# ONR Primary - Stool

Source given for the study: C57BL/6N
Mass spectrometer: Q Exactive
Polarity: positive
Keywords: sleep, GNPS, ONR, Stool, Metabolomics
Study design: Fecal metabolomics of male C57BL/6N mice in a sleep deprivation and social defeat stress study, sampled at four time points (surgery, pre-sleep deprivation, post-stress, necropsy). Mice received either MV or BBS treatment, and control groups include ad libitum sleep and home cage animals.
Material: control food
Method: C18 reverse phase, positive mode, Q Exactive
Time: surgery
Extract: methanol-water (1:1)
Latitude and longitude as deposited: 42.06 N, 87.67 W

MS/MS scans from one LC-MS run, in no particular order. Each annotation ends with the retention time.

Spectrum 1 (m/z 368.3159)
368.316	999	C22H42NO3+ (precursor)
60.045	330	C2H6NO+
326.305	292	C20H40NO2+
83.086	176	C6H11+
69.070	151	C5H9+
97.101	138	C7H13+
81.070	121	C6H9+
95.086	85	C7H11+
308.294	78	C20H38NO+
111.117	74	C8H15+
142.159	66	C9H20N+
291.266	44
57.071	36	C4H9+
109.102	36	C8H13+
100.081	34
131.905	34
ID: Ion formula C22H42NO3+; adduct and structure open. Eluted at 472 s.

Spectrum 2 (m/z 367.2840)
81.070	999	C6H9+
95.086	988	C7H11+
67.055	664	C5H7+
109.101	479	C8H13+
309.277	283
93.070	276	C7H9+
69.070	213	C5H9+
107.085	196	C8H11+
121.101	188	C9H13+
135.117	185	C10H15+
123.117	185	C9H15+
261.221	185	C18H29O+
279.232	182	C18H31O2+
307.263	170	C20H35O2+
137.132	151	C10H17+
83.086	134	C6H11+
149.132	129	C11H17+
173.133	125	C13H17+
ID: Ion formula C22H39O4+; adduct and structure open. Class: Fatty Acyls. Eluted at 441 s.

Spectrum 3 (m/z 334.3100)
334.310	999	C22H40NO+ (precursor)
72.081	825	C4H10N+
98.060	480	C5H8NO+
69.070	87	C5H9+
79.054	77	C6H7+
266.330	76
ID: Ion formula C22H40NO+; adduct and structure open. Class: Pyrrolidines. Eluted at 504 s.

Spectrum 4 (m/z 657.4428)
196.133	999	C11H18NO2+
214.144	547	C11H20NO3+
86.096	436	C5H12N+
186.149	214	C10H20NO2+
314.196	122	C16H28NO5+
197.137	54
ID: Neutral formula C33H57N3O9 ([M+NH4]+); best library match Enniatin B, SMILES CC(C)C1OC(=O)C(C(C)C)N(C)C(=O)C(C(C)C)OC(=O)C(C(C)C)N(C)C(=O)C(C(C)C)OC(=O)C(C(C)C)N(C)C1=O. A positional isomer or stereoisomer could give the same spectrum. Eluted at 434 s.

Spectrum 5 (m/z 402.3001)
278.174	999	C16H24NO3+
334.238	176	C20H32NO3+
346.239	151	C21H32NO3+
69.070	124	C5H9+
105.070	121	C8H9+
402.298	70	C25H40NO3+ (precursor)
95.085	62	C7H11+
279.178	58
109.101	46	C8H13+
ID: Ion C25H40NO3+, likely [M+H]+ of C25H39NO3; structure open. Eluted at 453 s.
Chance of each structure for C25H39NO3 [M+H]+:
  CCCCCC1=C(NCC(C)C)C(O)=C(CC=C(C)CCC=C(C)C)C(=O)C1=O 42%
  CCCCCC1=C(NCCCC)C(O)=C(CC=C(C)CCC=C(C)C)C(=O)C1=O 25%
  CCCCCc1cc(O)c(CC=C(C)CCC=C(C)C)c(O)c1C(=O)NC(C)C 5%
  none of these 28%

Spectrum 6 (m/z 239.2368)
57.070	999	C4H9+
71.086	639	C5H11+
95.085	630	C7H11+
81.070	431	C6H9+
109.101	330	C8H13+
85.101	327	C6H13+
67.055	310	C5H7+
83.086	242	C6H11+
69.070	185	C5H9+
89.060	147
55.055	145	C4H7+
97.101	139	C7H13+
ID: Ion formula C16H31O+; adduct and structure open. Class: Fatty Acyls. Eluted at 467 s.

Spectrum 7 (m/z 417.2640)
399.254	999	C25H35O4+
381.242	984	C25H33O3+
255.065	227
325.179	125
343.191	121	C21H27O4+
382.246	116
417.259	102	C25H37O5+ (precursor)
135.117	94	C10H15+
363.232	88	C25H31O2+
109.101	84	C8H13+
400.257	74
210.195	67
209.109	61
95.085	60	C7H11+
161.096	58	C11H13O+
216.169	57
ID: Ion C25H37O5+, likely [M+H]+ of C25H36O5; structure open. Eluted at 443 s.
Chance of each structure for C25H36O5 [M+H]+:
  CC(C)=CCC12CC3C(CC(C(C)(C)O)C3(C)C)(C(=O)C(C(=O)C(C)C)C1=O)C2=O 30%
  Bipolarin D, CC(C)=CC1CC(C)C2(CCC3(C)CC4C(C(=O)CC4(C)O)C(C(=O)O)=CCC32)O1 3%
  none of these 67%

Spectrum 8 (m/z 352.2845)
90.055	999	C3H8NO2+
81.070	180	C6H9+
95.086	161	C7H11+
67.055	103	C5H7+
109.101	78	C8H13+
352.287	73	C21H38NO3+ (precursor)
121.101	68	C9H13+
245.226	62	C18H29+
93.070	60	C7H9+
123.117	54	C9H15+
83.086	53	C6H11+
107.086	52	C8H11+
161.133	43	C12H17+
69.070	42	C5H9+
133.102	42	C10H13+
ID: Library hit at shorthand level: FA 18:2 amide of alanine | C21H37NO3 | [M+H]+. Double-bond position and branching are not determined. Compound class: N-acyl amide. Eluted at 435 s.

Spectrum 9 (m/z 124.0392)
124.039	999	C6H6NO2+ (precursor)
97.028	178	C5H5O2+
96.044	75	C5H6NO+
80.050	72	C5H6N+
64.928	62
95.049	57
82.065	32
83.060	27
67.055	23
81.070	20
97.008	19
79.054	18
71.013	10	C3H3O2+
83.930	10
119.951	10
69.034	10	C4H5O+
79.018	9	C5H3O+
107.060	9
ID: Ion formula C6H6NO2+; adduct and structure open. Eluted at 748 s.

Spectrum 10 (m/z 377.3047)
377.305	999	C24H41O3+ (precursor)
71.086	444	C5H11+
353.200	406
335.189	398
261.221	326	C18H29O+
336.192	306
354.203	297
165.127	296	C11H17O+
359.294	287	C24H39O2+
97.101	276	C7H13+
99.080	272	C6H11O+
237.148	215	C14H21O3+
293.210	215	C18H29O3+
125.096	197	C8H13O+
81.070	196	C6H9+
55.055	182	C4H7+
109.065	141	C7H9O+
107.086	140	C8H11+
ID: Ion formula C24H41O3+; adduct and structure open. Eluted at 413 s.

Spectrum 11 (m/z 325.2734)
95.086	999	C7H11+
81.070	982	C6H9+
109.101	711	C8H13+
67.055	601	C5H7+
93.070	350	C7H9+
83.086	350	C6H11+
69.070	341	C5H9+
307.262	257	C20H35O2+
97.101	189	C7H13+
186.222	183
119.085	179	C9H11+
55.055	175	C4H7+
289.253	174	C20H33O+
230.222	173
310.129	159
93.917	153
121.101	149	C9H13+
185.111	147
ID: Ion formula C20H37O3+; adduct and structure open. Eluted at 440 s.

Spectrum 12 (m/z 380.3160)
72.081	999	C4H10N+
118.086	843	C5H12NO2+
95.085	105	C7H11+
81.070	103	C6H9+
334.308	41
ID: Ion C23H42NO3+, likely [M+H]+ of C23H41NO3; structure open. Class: Carboxylic acids and derivatives. Eluted at 461 s.

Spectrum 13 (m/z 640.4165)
196.133	999	C11H18NO2+
86.097	565	C5H12N+
214.144	498	C11H20NO3+
343.222	411
186.149	274	C10H20NO2+
314.196	108	C16H28NO5+
197.136	59
ID: Level 2: Enniatin B | C33H57N3O9 | [M+H]+ | CC(C)C1OC(=O)C(C(C)C)N(C)C(=O)C(C(C)C)OC(=O)C(C(C)C)N(C)C(=O)C(C(C)C)OC(=O)C(C(C)C)N(C)C1=O. Class: Organic acids and derivatives > Peptidomimetics. Eluted at 434 s.

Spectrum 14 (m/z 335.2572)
335.258	999	C21H35O3+ (precursor)
81.070	880	C6H9+
95.085	803	C7H11+
67.054	591	C5H7+
93.070	477	C7H9+
109.101	438	C8H13+
107.085	419	C8H11+
179.143	402	C12H19O+
69.070	395	C5H9+
71.086	358	C5H11+
269.105	244
253.112	240
239.095	219
56.965	179
135.117	176	C10H15+
91.054	174	C7H7+
121.101	169	C9H13+
133.101	162	C10H13+
ID: Formula only (level 4): ion C21H35O3+; adduct uncertain. Eluted at 409 s.

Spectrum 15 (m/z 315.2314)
173.132	999	C13H17+
159.117	930	C12H15+
315.233	649	C21H31O2+ (precursor)
133.101	466	C10H13+
117.070	246	C9H9+
255.211	223	C19H27+
109.101	134	C8H13+
131.085	133	C10H11+
185.132	121	C14H17+
95.085	80	C7H11+
273.836	67
131.026	59
263.034	57
253.194	56	C19H25+
66.058	49
ID: Ion formula C21H31O2+; adduct and structure open. Class: Prenol lipids. Eluted at 488 s.

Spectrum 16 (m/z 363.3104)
71.086	999	C5H11+
57.070	778	C4H9+
59.050	769	C3H7O+
69.070	148	C5H9+
345.205	137
117.091	75	C6H13O2+
271.132	50
97.101	48	C7H13+
57.034	47	C3H5O+
93.070	46	C7H9+
226.021	44
ID: Ion C20H43O5+, likely [M+H]+ of C20H42O5; structure open. Eluted at 427 s.
Chance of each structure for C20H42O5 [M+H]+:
  CCCCC(CC)COCC(C)OCC(C)OCC(C)OCC(C)O 16%
  CCCCCCCCOCC(C)OCC(C)OCC(C)OCC(C)O 14%
  3,6,9,12-Tetraoxatetracosan-1-ol, CCCCCCCCCCCCOCCOCCOCCOCCO 7%
  2-[2-[2-(2-octoxypropoxy)propoxy]propoxy]propan-1-ol, CCCCCCCCOC(C)COC(C)COC(C)COC(C)CO 4%
  CCCCC(CC)COC(C)COC(C)COC(C)COC(C)CO 3%
  none of these 56%

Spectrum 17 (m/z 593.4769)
81.070	999	C6H9+
95.085	891	C7H11+
279.233	546	C18H31O2+
67.055	539	C5H7+
109.101	485	C8H13+
121.101	311	C9H13+
123.117	248	C9H15+
69.070	140	C5H9+
93.070	126	C7H9+
137.133	126	C10H17+
83.086	112	C6H11+
107.085	100	C8H11+
99.081	98	C6H11O+
145.102	95	C11H13+
159.119	85
161.133	81	C12H17+
97.102	75	C7H13+
149.133	74	C11H17+
ID: Ion formula C36H65O6+; adduct and structure open. Class: Fatty Acyls. Eluted at 412 s.

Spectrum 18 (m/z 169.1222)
169.122	999	C10H17O2+ (precursor)
71.013	747	C3H3O2+
113.060	330	C6H9O2+
81.070	197	C6H9+
99.044	193	C5H7O2+
68.997	161	C3HO2+
67.055	143	C5H7+
57.070	137	C4H9+
55.055	124	C4H7+
128.951	90
127.075	89	C7H11O2+
152.071	88
83.086	74	C6H11+
146.961	72
69.070	62	C5H9+
81.034	61	C5H5O+
71.049	52	C4H7O+
79.054	47	C6H7+
ID: Ion formula C10H17O2+; adduct and structure open. Eluted at 409 s.

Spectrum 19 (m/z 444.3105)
136.076	999	C8H10NO+
182.081	999	C9H12NO3+
165.055	687	C9H9O3+
95.085	187	C7H11+
123.044	103	C7H7O2+
81.070	88	C6H9+
147.044	83	C9H7O2+
67.055	61
138.935	51
183.085	50
135.115	49
214.050	48
147.858	47
113.846	44
147.118	44	C11H15+
79.055	43
69.070	41
ID: FA 18:2 amide of tyrosine, C27H41NO4, [M+H]+ (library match). Eluted at 428 s.

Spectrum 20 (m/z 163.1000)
163.098	999	C8H11N4+ (precursor)
122.071	269	C6H8N3+
122.084	122	C7H10N2+•
135.091	75
121.076	69	C7H9N2+
136.087	59	C7H10N3+
123.080	49	C6H9N3+•
82.029	48
140.081	46
123.091	39	C7H11N2+
113.963	38
146.071	33	C8H8N3+
100.039	32
123.055	27
137.071	25
120.055	22	C6H6N3+
145.076	15
94.065	15	C6H8N+
ID: Ion formula C8H11N4+; adduct and structure open. Eluted at 703 s.

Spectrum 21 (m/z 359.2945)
359.294	999	C24H39O2+ (precursor)
341.284	414	C24H37O+
81.070	287	C6H9+
107.086	237	C8H11+
133.101	231	C10H13+
93.070	217	C7H9+
109.101	204	C8H13+
95.086	191	C7H11+
123.117	169	C9H15+
121.101	167	C9H13+
247.206	166	C17H27O+
323.274	165	C24H35+
79.054	155	C6H7+
147.116	152	C11H15+
91.054	131	C7H7+
69.070	129	C5H9+
67.055	124	C5H7+
331.298	110	C23H39O+
ID: Ion formula C24H39O2+; adduct and structure open. Eluted at 483 s.

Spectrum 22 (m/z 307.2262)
307.226	999	C19H31O3+ (precursor)
151.112	836	C10H15O+
95.085	341	C7H11+
81.070	281	C6H9+
67.055	246	C5H7+
177.127	238	C12H17O+
95.049	215	C6H7O+
275.199	215
71.086	185	C5H11+
109.101	161	C8H13+
93.070	137	C7H9+
163.112	132	C11H15O+
99.080	124	C6H11O+
69.070	120	C5H9+
137.096	114	C9H13O+
107.086	99	C8H11+
55.055	98	C4H7+
83.086	97	C6H11+
ID: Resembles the [M+H]+ spectrum of FA 18:3;O (m/z 295.2268); the precursor differs by +C. That gives C19H30O3 ([M+H]+). The scaffold is a hypothesis. Eluted at 420 s.

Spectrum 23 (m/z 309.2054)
111.080	999	C7H11O+
277.216	349
95.085	341	C7H11+
137.096	320
81.070	307	C6H9+
55.018	271	C3H3O+
291.197	246	C18H27O3+
119.085	191	C9H11+
83.086	191	C6H11+
109.101	175	C8H13+
93.070	171	C7H9+
67.054	170	C5H7+
153.091	168	C9H13O2+
55.055	164	C4H7+
99.080	146
79.054	138	C6H7+
69.070	138	C5H9+
109.065	136	C7H9O+
ID: Level 3: related to FA 18:4, with +O2 (+31.9898 Da). So [M+H]+ of C18H28O4. The formula is firmer than the structure. Eluted at 409 s.

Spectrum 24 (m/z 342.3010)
86.060	999	C4H8NO+
104.071	274	C4H10NO2+
283.263	131
87.044	107	C4H7O2+
95.085	81	C7H11+
57.070	47	C4H9+
ID: [M+H]+, C20H39NO3, C(CNC(=O)CCCCCCCCCCCCCCC)CC(=O)O, GABA-C16:0 [level 2] Alternative with the same formula: N-Stearoylglycine. Eluted at 444 s.

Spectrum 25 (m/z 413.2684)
395.258	999	C26H35O3+
413.268	642	C26H37O4+ (precursor)
357.206	313	C22H29O4+
57.070	216	C4H9+
85.065	190	C5H9O+
259.206	90	C18H27O+
377.248	84	C26H33O2+
149.133	83	C11H17+
213.128	82	C15H17O+
396.259	79
287.164	74	C18H23O3+
187.148	72	C14H19+
135.117	65	C10H15+
339.195	63	C22H27O3+
161.096	61	C11H13O+
353.210	60	C23H29O3+
147.116	60	C11H15+
231.101	57	C14H15O3+
ID: Ion formula C26H37O4+; adduct and structure open. Eluted at 460 s.

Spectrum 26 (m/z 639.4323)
100.112	999	C6H14N+
299.232	173	C16H31N2O3+
86.097	159	C5H12N+
327.228	158	C17H31N2O4+
228.159	135	C12H22NO3+
72.081	119	C4H10N+
285.217	77	C15H29N2O3+
611.438	51	C32H59N4O7+
ID: Ion C33H59N4O8+, likely [M+H]+ of C33H58N4O8; structure open. Class: Peptidomimetics. Eluted at 449 s.
Chance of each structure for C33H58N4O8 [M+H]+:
  Sporidesmolide-I, CC(C)CC1N=C(O)C(C(C)C)N=C(O)C(C(C)C)OC(=O)C(CC(C)C)N(C)C(=O)C(C(C)C)N=C(O)C(C(C)C)OC1=O 30%
  CC(C)CC1NC(=O)C(C(C)C)NC(=O)CC(C)COC(=O)C(CC(C)C)N(C)C(=O)C(C(C)C)NC(=O)C(C(C)C)OC1=O 15%
  none of these 55%

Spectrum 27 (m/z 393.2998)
71.086	999	C5H11+
319.224	998
375.289	947	C24H39O3+
95.085	767	C7H11+
99.080	764	C6H11O+
81.070	630	C6H9+
393.301	618	C24H41O4+ (precursor)
67.055	612	C5H7+
265.216	342	C17H29O2+
347.295	329	C23H39O2+
155.010	316
109.101	295	C8H13+
107.085	276	C8H11+
93.070	241	C7H9+
333.239	219
79.054	213	C6H7+
135.117	212	C10H15+
147.117	207	C11H15+
ID: Ion formula C24H41O4+; adduct and structure open. Eluted at 422 s.

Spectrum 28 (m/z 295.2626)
277.216	999
95.086	797	C7H11+
81.070	795	C6H9+
69.070	712	C5H9+
67.055	685	C5H7+
83.086	637	C6H11+
109.101	607	C8H13+
121.101	544	C9H13+
97.101	533	C7H13+
133.101	500	C10H13+
245.227	495	C18H29+
71.086	494	C5H11+
93.070	468	C7H9+
151.112	445	C10H15O+
263.236	425	C18H31O+
57.070	391	C4H9+
135.117	387	C10H15+
55.055	376	C4H7+
ID: Precursor ion composition C19H35O2+; no structure assigned. Eluted at 453 s.

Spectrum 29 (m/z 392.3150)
86.096	999	C5H12N+
132.102	957	C6H14NO2+
255.022	141
81.070	82	C6H9+
346.309	73	C23H40NO+
95.085	73	C7H11+
109.101	62	C8H13+
67.055	61	C5H7+
149.133	57	C11H17+
135.117	49	C10H15+
261.222	46
107.085	45	C8H11+
121.101	42	C9H13+
ID: Ion C24H42NO3+, likely [M+H]+ of C24H41NO3; structure open. Class: Carboxylic acids and derivatives. Eluted at 451 s.
